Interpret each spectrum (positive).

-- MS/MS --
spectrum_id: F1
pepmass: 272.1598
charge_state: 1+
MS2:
70.0647 = 23 (C4H8N+)
72.0804 = 44 (C4H10N+)
116.0701 = 100 (C5H10NO2+)
135.1476 = 6
157.0972 = 6 (C7H13N2O2+)
173.0914 = 67 (C7H13N2O3+ loss of C5H9NO)
217.7827 = 5
246.8773 = 5
C12H22N3O4+; most likely C12H21N3O4 as [M+H]+. No structure assigned. Estimated probability 0.95. RT = 9.5 min Collision energy 35.
Structure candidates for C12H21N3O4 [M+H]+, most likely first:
Val-Gly-Pro, CC(C)C(N)C(=O)NCC(=O)N1CCCC1C(=O)O 17%
Gly-Val-Pro, CC(C)C(NC(=O)CN)C(=O)N1CCCC1C(=O)O 7%
something else 76%

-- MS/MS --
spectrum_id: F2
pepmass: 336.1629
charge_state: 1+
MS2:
86.0596 = 40 (C4H8NO+)
237.0955 = 17 (C8H14N4NaO3+ loss of C5H9NO)
239.8027 = 13
251.2103 = 12
336.1629 = 100 (precursor)
C13H23N5NaO4+; most likely C13H23N5O4 as [M+Na]+. No structure assigned. This ion alone may not settle the call. Estimated probability 0.92. RT = 9.2 min Collision energy 35.

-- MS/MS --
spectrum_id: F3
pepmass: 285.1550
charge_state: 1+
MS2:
68.0491 = 8 (C4H6N+)
70.0648 = 64 (C4H8N+)
84.0715 = 4
86.0596 = 66 (C4H8NO+)
89.8865 = 4
101.0719 = 4
115.0860 = 100 (C5H11N2O+)
127.0860 = 24 (C6H11N2O+)
143.0809 = 24 (C6H11N2O2+)
155.0809 = 13 (C7H11N2O2+)
171.0757 = 23 (C7H11N2O3+)
172.1074 = 23 (C7H14N3O2+)
203.0792 = 5
285.1552 = 14 (precursor)
C12H21N4O4+; most likely C12H20N4O4 as [M+H]+. No structure assigned. Class: Carboxylic acids and derivatives. Estimated probability 1.00. RT = 9.8 min Collision energy 35.
Structure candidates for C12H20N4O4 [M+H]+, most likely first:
NC(=O)C1CCCN1C(=O)CNC(=O)C1CC(O)CN1 (in silico) 21%
something else 79%

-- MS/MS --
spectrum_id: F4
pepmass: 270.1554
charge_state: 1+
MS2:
86.0596 = 8 (C4H8NO+)
98.0596 = 3
120.0804 = 4
141.0653 = 19 (C6H9N2O2+)
165.1014 = 14 (C9H13N2O+)
183.1120 = 8 (C9H15N2O2+ loss of C2H5N3O)
210.1229 = 9 (C10H16N3O2+ loss of CH4N2O)
211.1068 = 100 (C10H15N2O3+ loss of CH5N3)
253.1280 = 3
270.1549 = 73 (precursor)
C11H20N5O3+; most likely C11H19N5O3 as [M+H]+. No structure assigned. Class: Carboxylic acids and derivatives. Estimated probability 0.96. RT = 9.2 min Collision energy 35.
Structure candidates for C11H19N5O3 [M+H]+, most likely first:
N=C(N)NCCCC1NC(=O)C2CC(O)CN2C1=O (in silico) 20%
something else 80%

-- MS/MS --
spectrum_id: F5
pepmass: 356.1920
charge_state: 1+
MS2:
70.0647 = 100 (C4H8N+)
86.0596 = 43 (C4H8NO+)
90.9761 = 23
94.8886 = 14
103.9672 = 14
127.0860 = 22 (C6H11N2O+)
141.1016 = 22 (C7H13N2O+)
143.0807 = 34 (C6H11N2O2+)
155.0807 = 27 (C7H11N2O2+)
171.0757 = 42 (C7H11N2O3+)
185.1282 = 16 (C9H17N2O2+)
186.1229 = 50 (C8H16N3O2+)
318.8507 = 14
339.1658 = 33
C15H26N5O5+; most likely C15H25N5O5 as [M+H]+. No structure assigned. Class: Carboxylic acids and derivatives. Estimated probability 0.98. RT = 9.7 min Collision energy 35.

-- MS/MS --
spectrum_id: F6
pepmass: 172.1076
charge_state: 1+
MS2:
70.0648 = 100 (C4H8N+)
115.0861 = 27 (C5H11N2O+ loss of C2H3NO)
127.0861 = 28 (C6H11N2O+ loss of CH3NO)
155.0812 = 4
C7H14N3O2+; most likely C7H13N3O2 as [M+H]+. No structure assigned. Class: Carboxylic acids and derivatives. Estimated probability 0.99. RT = 9.4 min Collision energy 35.
Structure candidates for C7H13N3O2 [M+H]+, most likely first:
1-(2-aminoacetyl)pyrrolidine-2-carboxamide, NCC(=O)N1CCCC1C(N)=O 25%
N-(2-aminoacetyl)pyrrolidine-2-carboxamide, NCC(=O)NC(=O)C1CCCN1 3%
something else 72%

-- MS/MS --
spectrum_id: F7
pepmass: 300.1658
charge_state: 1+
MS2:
70.0648 = 100 (C4H8N+)
71.9769 = 9
89.0594 = 23 (C4H9O2+)
109.0932 = 11
127.0861 = 77 (C6H11N2O+)
155.0810 = 66 (C7H11N2O2+)
214.2533 = 8
226.1177 = 22 (C10H16N3O3+ loss of C2H6N2O)
300.1635 = 10 (precursor)
C12H22N5O4+; most likely C12H21N5O4 as [M+H]+. No structure assigned. Class: Polypeptides. Estimated probability 0.98. RT = 9.8 min Collision energy 35.
Structure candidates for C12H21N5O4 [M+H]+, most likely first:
CC(NC(=O)C1CCCN1C(=O)CN)C(=O)NCC(N)=O (in silico) 21%
something else 79%

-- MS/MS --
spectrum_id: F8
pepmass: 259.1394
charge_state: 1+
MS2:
61.0935 = 8
68.0491 = 12 (C4H6N+)
69.0994 = 8
86.0596 = 100 (C4H8NO+)
96.1158 = 8
101.0701 = 9 (C4H9N2O+)
120.8982 = 8
143.0808 = 46 (C6H11N2O2+)
171.0758 = 50 (C7H11N2O3+ loss of C3H8N2O)
174.0042 = 7
189.0575 = 8
204.1936 = 8
242.1121 = 10 (C10H16N3O4+ loss of NH3)
259.1406 = 11 (precursor)
C10H19N4O4+; most likely C10H18N4O4 as [M+H]+. No structure assigned. Class: Carboxylic acids and derivatives. Estimated probability 0.97. RT = 9.9 min Collision energy 35.
Structure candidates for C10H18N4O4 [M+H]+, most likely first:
CC(NC(=O)C1CC(O)CN1C(=O)CN)C(N)=O (in silico) 14%
CC(NC(=O)CNC(=O)C1CC(O)CN1)C(N)=O (in silico) 4%
something else 82%

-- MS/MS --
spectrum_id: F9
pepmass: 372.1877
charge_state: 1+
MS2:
70.0648 = 100 (C4H8N+)
89.0592 = 10 (C4H9O2+)
124.8323 = 10
127.0861 = 28 (C6H11N2O+)
128.9229 = 11
141.1020 = 14 (C7H13N2O+)
144.8583 = 10
155.0808 = 11 (C7H11N2O2+)
169.0964 = 11 (C8H13N2O2+)
226.1177 = 29 (C10H16N3O3+)
244.1284 = 49 (C10H18N3O4+)
297.1541 = 12 (C13H21N4O4+ loss of C2H5NO2)
301.1487 = 11 (C12H21N4O5+ loss of C3H5NO)
372.1856 = 16 (precursor)
C15H26N5O6+; most likely C15H25N5O6 as [M+H]+. No structure assigned. Class: Polypeptides. Estimated probability 0.97. RT = 10.0 min Collision energy 35.
Structure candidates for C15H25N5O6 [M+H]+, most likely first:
CC(N)C(=O)NCC(=O)N1CCCC1C(=O)NC(C)C(=O)NCC(=O)O (in silico) 21%
something else 79%

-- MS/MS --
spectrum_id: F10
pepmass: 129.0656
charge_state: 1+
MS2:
56.0492 = 15 (C3H6N+ loss of C2H3NO2)
83.0600 = 100 (C4H7N2+ loss of CH2O2)
84.0440 = 5 (C4H6NO+ loss of CH3NO)
129.0652 = 14 (precursor)
Ion formula C5H9N2O2+; adduct and structure open. Class: Carboxylic acids and derivatives. Estimated probability 1.00. RT = 10.0 min Collision energy 35.
Structure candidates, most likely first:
Glutamine, NC(=O)CCC(N)C(=O)O as [M+H-H2O]+ 30%
2-Amino-4-cyanobutanoic acid, N#CCCC(N)C(=O)O as [M+H]+ 17%
5-amino-3,4-dihydro-2H-pyrrole-2-carboxylic acid, NC1=NC(C(=O)O)CC1 as [M+H]+ 6%
something else 47%

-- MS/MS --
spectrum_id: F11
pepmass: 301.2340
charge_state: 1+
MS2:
60.0554 = 7
70.0648 = 64 (C4H8N+)
112.0864 = 17 (C5H10N3+)
115.0860 = 9 (C5H11N2O+)
128.9558 = 7
140.0813 = 6 (C6H10N3O+)
151.9920 = 6
154.0970 = 10 (C7H12N3O+)
158.0367 = 6
169.1080 = 17 (C7H13N4O+)
192.9292 = 6
197.1025 = 6
284.2069 = 18 (C13H26N5O2+ loss of NH3)
301.2338 = 100 (precursor)
C13H29N6O2+; most likely C13H28N6O2 as [M+H]+. No structure assigned. Class: Carboxylic acids and derivatives. Estimated probability 0.94. RT = 9.5 min Collision energy 35.
Structure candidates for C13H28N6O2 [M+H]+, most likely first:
CC(C)CCNC(=O)CNC(=O)C(N)CCCN=C(N)N (in silico) 9%
CCC(C)CNC(=O)CNC(=O)C(N)CCCN=C(N)N (in silico) 8%
something else 83%

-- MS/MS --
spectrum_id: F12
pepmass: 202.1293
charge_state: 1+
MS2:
60.0554 = 10
70.0649 = 77 (C4H8N+)
95.0600 = 18 (C5H7N2+)
97.0756 = 10 (C5H9N2+)
98.0597 = 100 (C5H8NO+)
112.0865 = 21 (C5H10N3+ loss of C2H6N2O2)
114.1021 = 5 (C5H12N3+ loss of C2H4N2O2)
115.0861 = 61 (C5H11N2O+ loss of C2H5N3O)
140.0812 = 7 (C6H10N3O+ loss of CH6N2O)
143.0810 = 61 (C6H11N2O2+ loss of CH5N3)
157.1078 = 48 (C6H13N4O+ loss of CH3NO)
168.0762 = 5
185.1026 = 13 (C7H13N4O2+ loss of NH3)
202.1291 = 62 (precursor)
C7H16N5O2+; most likely C7H15N5O2 as [M+H]+. No structure assigned. Class: Carboxylic acids and derivatives. Estimated probability 0.99. RT = 9.2 min Collision energy 35.
Structure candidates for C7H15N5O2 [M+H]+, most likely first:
NC(N)=NCCCC(N)C(=O)NC=O (in silico) 8%
5-(diaminomethylideneamino)-2-formamidopentanamide, NC(=O)C(CCCN=C(N)N)NC=O (in silico) 7%
2-(diaminomethylideneamino)-5-formamidopentanamide, NC(=O)C(CCCNC=O)N=C(N)N 3%
something else 82%

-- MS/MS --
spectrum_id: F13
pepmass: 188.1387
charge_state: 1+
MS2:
84.0804 = 100 (C5H10N+)
102.0554 = 21 (C4H8NO2+ loss of C4H10N2)
114.0907 = 67 (C6H12NO+ loss of C2H6N2O)
129.1017 = 78 (C6H13N2O+ loss of C2H5NO)
148.0280 = 19
C8H18N3O2+; most likely C8H17N3O2 as [M+H]+. No structure assigned. Class: Carboxylic acids and derivatives. Estimated probability 0.91. RT = 9.3 min Collision energy 35.
Structure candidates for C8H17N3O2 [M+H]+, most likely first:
2-acetamido-6-aminohexanamide, CC(=O)NC(CCCCN)C(N)=O 28%
something else 72%

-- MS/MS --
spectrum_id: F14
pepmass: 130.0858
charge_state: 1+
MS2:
56.0492 = 10 (C3H6N+ loss of C3H6O2)
57.0695 = 27 (C4H9+ loss of C2H3NO2)
70.0648 = 12 (C4H8N+ loss of C2H4O2)
74.0960 = 15 (C4H12N+ loss of C2O2)
84.0803 = 100 (C5H10N+ loss of CH2O2)
88.1116 = 44
130.0856 = 14 (precursor)
C6H12NO2+; most likely C6H11NO2 as [M+H]+. No structure assigned. Estimated probability 0.94. RT = 9.2 min Collision energy 35.
Structure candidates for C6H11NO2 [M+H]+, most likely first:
2-iminohexanoic acid, CCCCC(=N)C(=O)O 4%
2-imino-3-methylpentanoic acid, CCC(C)C(=N)C(=O)O 4%
Pipecolic acid, O=C(O)C1CCCCN1 3%
something else 89%

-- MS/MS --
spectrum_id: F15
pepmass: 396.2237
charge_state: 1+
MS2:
70.0087 = 10
70.0647 = 85 (C4H8N+)
86.0597 = 14 (C4H8NO+)
127.0860 = 100 (C6H11N2O+)
129.1016 = 27 (C6H13N2O+)
132.8906 = 10
155.0809 = 57 (C7H11N2O2+)
242.1493 = 52 (C11H20N3O3+)
250.1177 = 17 (C12H16N3O3+)
325.1495 = 10 (C14H21N4O5+ loss of C4H9N)
396.2242 = 30 (precursor)
C18H30N5O5+; most likely C18H29N5O5 as [M+H]+. No structure assigned. Class: Carboxylic acids and derivatives. Estimated probability 0.96. RT = 9.8 min Collision energy 35.
Structure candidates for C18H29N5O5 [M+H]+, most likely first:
NCC(=O)N1CCCC1C(=O)N1CC(O)CC1C(=O)NCC(=O)N1CCCC1 (in silico) 15%
something else 85%

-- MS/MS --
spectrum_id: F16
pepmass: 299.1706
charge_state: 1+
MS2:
67.9313 = 11
70.0647 = 100 (C4H8N+)
89.8609 = 9
102.0896 = 10
121.8525 = 12
127.0860 = 79 (C6H11N2O+)
142.0219 = 13
145.0965 = 18 (C6H13N2O2+)
155.0809 = 35 (C7H11N2O2+)
162.8707 = 10
C13H23N4O4+; most likely C13H22N4O4 as [M+H]+. No structure assigned. Estimated probability 0.96. RT = 9.9 min Collision energy 35.

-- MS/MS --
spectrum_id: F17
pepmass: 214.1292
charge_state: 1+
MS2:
62.9502 = 5
70.0648 = 13 (C4H8N+)
85.0392 = 24 (C3H5N2O+)
98.0595 = 28 (C5H8NO+)
113.0341 = 6 (C4H5N2O2+)
127.0860 = 39 (C6H11N2O+ loss of C2H5N3O)
154.0968 = 7 (C7H12N3O+ loss of CH4N2O)
155.0808 = 100 (C7H11N2O2+ loss of CH5N3)
156.8545 = 5
175.1486 = 5
197.1024 = 14 (C8H13N4O2+ loss of NH3)
214.1291 = 57 (precursor)
C8H16N5O2+; most likely C8H15N5O2 as [M+H]+. No structure assigned. Class: Carboxylic acids and derivatives. Estimated probability 0.99. RT = 9.4 min Collision energy 35.
Structure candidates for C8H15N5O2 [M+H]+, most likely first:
2-[3-[(2S)-3,6-dioxopiperazin-2-yl]propyl]guanidine, NC(N)=NCCCC1NC(=O)CNC1=O 46%
something else 54%

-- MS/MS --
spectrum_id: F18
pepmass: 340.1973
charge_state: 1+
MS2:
70.0647 = 100 (C4H8N+)
74.1070 = 8
98.8823 = 7
115.0861 = 44 (C5H11N2O+)
127.0860 = 29 (C6H11N2O+)
133.1722 = 7
141.1016 = 28 (C7H13N2O+)
155.0809 = 17 (C7H11N2O2+)
169.0964 = 25 (C8H13N2O2+)
172.1073 = 36 (C7H14N3O2+)
226.1178 = 23 (C10H16N3O3+)
245.9754 = 7
253.1280 = 14 (C11H17N4O3+ loss of C4H9NO)
340.1978 = 25 (precursor)
C15H26N5O4+; most likely C15H25N5O4 as [M+H]+. No structure assigned. Class: Polypeptides. Estimated probability 0.99. RT = 9.3 min Collision energy 35.
Structure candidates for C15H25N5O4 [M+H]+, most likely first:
CC(NC(=O)C1CCCN1)C(=O)NCC(=O)N1CCCC1C(N)=O (in silico) 15%
something else 85%

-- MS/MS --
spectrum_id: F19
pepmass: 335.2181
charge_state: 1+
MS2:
60.0554 = 11
70.0647 = 74 (C4H8N+)
76.8858 = 10
103.0111 = 9
105.0693 = 9 (C8H9+)
112.0131 = 9 (C3H2N3O2+)
112.0863 = 26 (C5H10N3+)
169.1077 = 16 (C7H13N4O+)
179.1172 = 11 (C10H15N2O+)
197.1030 = 10 (C8H13N4O2+)
239.2296 = 9
318.1914 = 21 (C16H24N5O2+ loss of NH3)
335.2183 = 100 (precursor)
C16H27N6O2+; most likely C16H26N6O2 as [M+H]+. No structure assigned. Class: Carboxylic acids and derivatives. Estimated probability 0.97. RT = 9.4 min Collision energy 35.
Structure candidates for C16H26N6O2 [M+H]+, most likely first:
NC(N)=NCCCC(N)C(=O)NCC(=O)NCCc1ccccc1 (in silico) 22%
something else 78%

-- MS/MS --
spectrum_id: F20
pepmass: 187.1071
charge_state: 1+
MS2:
70.0647 = 100 (C4H8N+)
88.0210 = 4
100.0753 = 6 (C5H10NO+ loss of C3H5NO2)
118.9668 = 4
119.9745 = 4
128.0700 = 11 (C6H10NO2+ loss of C2H5NO)
187.1068 = 9 (precursor)
C8H15N2O3+; most likely C8H14N2O3 as [M+H]+. No structure assigned. Estimated probability 0.95. RT = 9.3 min Collision energy 35.
Structure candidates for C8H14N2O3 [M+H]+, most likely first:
H-pro-ala-oh, CC(NC(=O)C1CCCN1)C(=O)O 38%
Alanyl-proline, CC(N)C(=O)N1CCCC1C(=O)O 4%
something else 58%

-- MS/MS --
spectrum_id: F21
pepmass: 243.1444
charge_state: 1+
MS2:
70.0647 = 100 (C4H8N+)
141.1016 = 23 (C7H13N2O+)
146.0915 = 4
169.0965 = 13 (C8H13N2O2+ loss of C2H6N2O)
243.1448 = 4 (precursor)
C10H19N4O3+; most likely C10H18N4O3 as [M+H]+. No structure assigned. Class: Carboxylic acids and derivatives. Estimated probability 1.00. RT = 9.2 min Collision energy 35.
Structure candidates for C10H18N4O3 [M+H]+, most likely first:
CC(NC(=O)C1CCCN1)C(=O)NCC(N)=O (in silico) 23%
something else 77%

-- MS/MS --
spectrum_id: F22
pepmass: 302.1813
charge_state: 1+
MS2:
57.0763 = 13
74.0641 = 15
84.0804 = 48 (C5H10N+)
105.0992 = 14
129.1017 = 100 (C6H13N2O+)
140.9568 = 14
168.1044 = 14
195.1904 = 18
302.1814 = 19 (precursor)
Ion formula C12H24N5O4+; adduct and structure open. This ion alone may not settle the call. Estimated probability 0.93. RT = 9.9 min Collision energy 35.

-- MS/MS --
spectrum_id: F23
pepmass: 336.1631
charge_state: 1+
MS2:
78.9153 = 2
189.0855 = 4 (C7H13N2O4+)
200.2085 = 2
291.1422 = 4 (C12H20N4NaO3+ loss of CH3NO)
336.1627 = 100 (precursor)
C13H23N5NaO4+; most likely C13H23N5O4 as [M+Na]+. No structure assigned. Class: Polypeptides. This ion alone may not settle the call. Estimated probability 0.93. RT = 9.5 min Collision energy 35.

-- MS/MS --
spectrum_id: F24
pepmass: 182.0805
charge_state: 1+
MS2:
91.0538 = 73 (C7H7+ loss of C2H5NO3)
95.0487 = 27 (C6H7O+ loss of C3H5NO2)
98.0959 = 5
107.0484 = 9 (C7H7O+ loss of C2H5NO2)
107.1165 = 5
112.9663 = 6
119.0486 = 39 (C8H7O+ loss of CH5NO2)
123.0435 = 59 (C7H7O2+ loss of C2H5NO)
136.0751 = 100 (C8H10NO+ loss of CH2O2)
146.0680 = 5
147.0434 = 18 (C9H7O2+ loss of H2O + NH3)
165.0539 = 25 (C9H9O3+ loss of NH3)
[M+H]+ of Tyrosine (C9H11NO3); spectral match. NC(Cc1ccc(O)cc1)C(=O)O. Belongs to Organic acids and derivatives > Carboxylic acids and derivatives. RT = 9.2 min Collision energy 35.

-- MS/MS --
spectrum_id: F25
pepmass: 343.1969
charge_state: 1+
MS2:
70.0647 = 100 (C4H8N+)
72.0804 = 13 (C4H10N+)
79.0599 = 10
127.0860 = 25 (C6H11N2O+)
155.0807 = 12 (C7H11N2O2+)
173.0913 = 13 (C7H13N2O3+)
187.1070 = 68 (C8H15N2O3+)
244.1279 = 27 (C10H18N3O4+ loss of C5H9NO)
C15H27N4O5+; most likely C15H26N4O5 as [M+H]+. No structure assigned. Class: Polypeptides. Estimated probability 0.99. RT = 9.2 min Collision energy 35.
Structure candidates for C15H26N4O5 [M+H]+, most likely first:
CC(NC(=O)C1CCCN1C(=O)CNC(=O)C(N)C(C)C)C(=O)O (in silico) 23%
something else 77%

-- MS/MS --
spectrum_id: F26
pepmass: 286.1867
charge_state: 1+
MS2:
70.0648 = 100 (C4H8N+)
71.8831 = 5
96.1001 = 4
140.0813 = 15 (C6H10N3O+)
172.1074 = 14 (C7H14N3O2+)
189.1345 = 7 (C7H17N4O2+ loss of C5H7NO)
219.9814 = 4
219.9940 = 4
269.1599 = 18 (C12H21N4O3+ loss of NH3)
286.1866 = 91 (precursor)
C12H24N5O3+; most likely C12H23N5O3 as [M+H]+. No structure assigned. Class: Carboxylic acids and derivatives. Estimated probability 0.99. RT = 9.5 min Collision energy 35.

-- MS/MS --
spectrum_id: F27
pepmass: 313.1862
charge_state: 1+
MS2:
70.0648 = 81 (C4H8N+)
100.9615 = 13
121.8962 = 13
164.8534 = 12
185.1276 = 100 (C9H17N2O2+)
242.1499 = 14
C14H25N4O4+; most likely C14H24N4O4 as [M+H]+. No structure assigned. Estimated probability 0.95. RT = 9.5 min Collision energy 35.
Structure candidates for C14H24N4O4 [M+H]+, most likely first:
CC(N)C(=O)NCC(=O)N1CCCC1C(=O)N1CCOCC1 (in silico) 14%
something else 86%

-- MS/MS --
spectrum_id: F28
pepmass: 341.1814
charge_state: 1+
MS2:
62.9421 = 7
70.0148 = 8
70.0648 = 100 (C4H8N+)
116.0700 = 42 (C5H10NO2+)
141.1016 = 51 (C7H13N2O+)
169.0966 = 46 (C8H13N2O2+)
173.0915 = 78 (C7H13N2O3+)
226.1181 = 23 (C10H16N3O3+)
244.1281 = 15 (C10H18N3O4+ loss of C5H7NO)
281.1165 = 8
337.1963 = 8
341.1812 = 21 (precursor)
C15H25N4O5+; most likely C15H24N4O5 as [M+H]+. No structure assigned. Class: Polypeptides. Estimated probability 1.00. RT = 9.8 min Collision energy 35.
Structure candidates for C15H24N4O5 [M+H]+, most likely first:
CC(NC(=O)C1CCCN1)C(=O)NCC(=O)N1CCCC1C(=O)O (in silico) 23%
something else 77%

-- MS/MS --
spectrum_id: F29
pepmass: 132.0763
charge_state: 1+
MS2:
87.0549 = 6 (C3H7N2O+ loss of CH3NO)
90.0545 = 100 (C3H8NO2+ loss of CH2N2)
114.0656 = 3 (C4H8N3O+ loss of H2O)
132.0762 = 53 (precursor)
[M+H]+, C4H9N3O2, CN(CC(=O)O)C(=N)N, Creatine [level 2]. Belongs to Organic acids and derivatives > Carboxylic acids and derivatives. RT = 9.8 min Collision energy 35.

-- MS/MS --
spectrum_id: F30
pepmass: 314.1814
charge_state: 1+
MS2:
66.9373 = 19
70.0647 = 100 (C4H8N+)
86.0074 = 25
169.0967 = 29 (C8H13N2O2+)
226.1185 = 34
271.2799 = 24
C13H24N5O4+; most likely C13H23N5O4 as [M+H]+. No structure assigned. Class: Polypeptides. Estimated probability 0.94. RT = 9.3 min Collision energy 35.

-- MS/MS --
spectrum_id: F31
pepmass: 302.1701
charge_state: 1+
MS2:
59.0600 = 35 (C2H7N2+)
86.0595 = 100 (C4H8NO+)
86.0961 = 51 (C5H12N+)
92.8726 = 21
114.1142 = 23
132.0649 = 96 (C5H10NO3+)
143.0012 = 23
143.1172 = 44 (C7H15N2O+)
150.9659 = 26
189.0862 = 81 (C7H13N2O4+)
C13H24N3O5+; most likely C13H23N3O5 as [M+H]+. No structure assigned. Class: Carboxylic acids and derivatives. Estimated probability 0.95. RT = 9.6 min Collision energy 35.
Structure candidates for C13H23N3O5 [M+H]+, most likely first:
CCC(C)C(N)C(=O)NCC(=O)N1CC(O)CC1C(=O)O (in silico) 7%
CC(C)CC(N)C(=O)NCC(=O)N1CC(O)CC1C(=O)O (in silico) 7%
something else 86%

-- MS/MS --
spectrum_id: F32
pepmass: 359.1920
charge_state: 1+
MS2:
81.0751 = 12
86.0597 = 70 (C4H8NO+)
116.0702 = 13 (C5H10NO2+)
143.1174 = 18 (C7H15N2O+)
173.0913 = 20 (C7H13N2O3+)
189.0865 = 100 (C7H13N2O4+)
236.2308 = 15
319.7224 = 18
C15H27N4O6+; most likely C15H26N4O6 as [M+H]+. No structure assigned. Class: Carboxylic acids and derivatives. Estimated probability 0.96. RT = 10.0 min Collision energy 35.
Structure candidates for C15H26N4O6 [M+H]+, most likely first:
CC(C)CC(NC(=O)CN)C(=O)N1CC(O)CC1C(=O)NCC(=O)O (in silico) 10%
CCC(C)C(NC(=O)CN)C(=O)N1CC(O)CC1C(=O)NCC(=O)O (in silico) 4%
something else 86%

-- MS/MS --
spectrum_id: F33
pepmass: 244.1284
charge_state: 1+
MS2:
70.0648 = 100 (C4H8N+)
127.0860 = 21 (C6H11N2O+)
134.0183 = 9
141.1017 = 8 (C7H13N2O+)
155.0806 = 5 (C7H11N2O2+ loss of C3H7NO2)
169.0966 = 5 (C8H13N2O2+ loss of C2H5NO2)
176.0402 = 15
187.1071 = 6 (C8H15N2O3+ loss of C2H3NO)
244.1282 = 3 (precursor)
Ion formula C10H18N3O4+; adduct and structure open. Estimated probability 1.00. RT = 9.8 min Collision energy 35.

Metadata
Sample origin: Homo sapiens
Instrument: Obitrap ID-X Tribrid
Decomposition stage: Fresh
Method: HILIC, positive ESI, metabolomics
Material: tibial bone
Clinical group: deceased body donor
Time: 2-10 days (fresh, pre-placement)
Dataset: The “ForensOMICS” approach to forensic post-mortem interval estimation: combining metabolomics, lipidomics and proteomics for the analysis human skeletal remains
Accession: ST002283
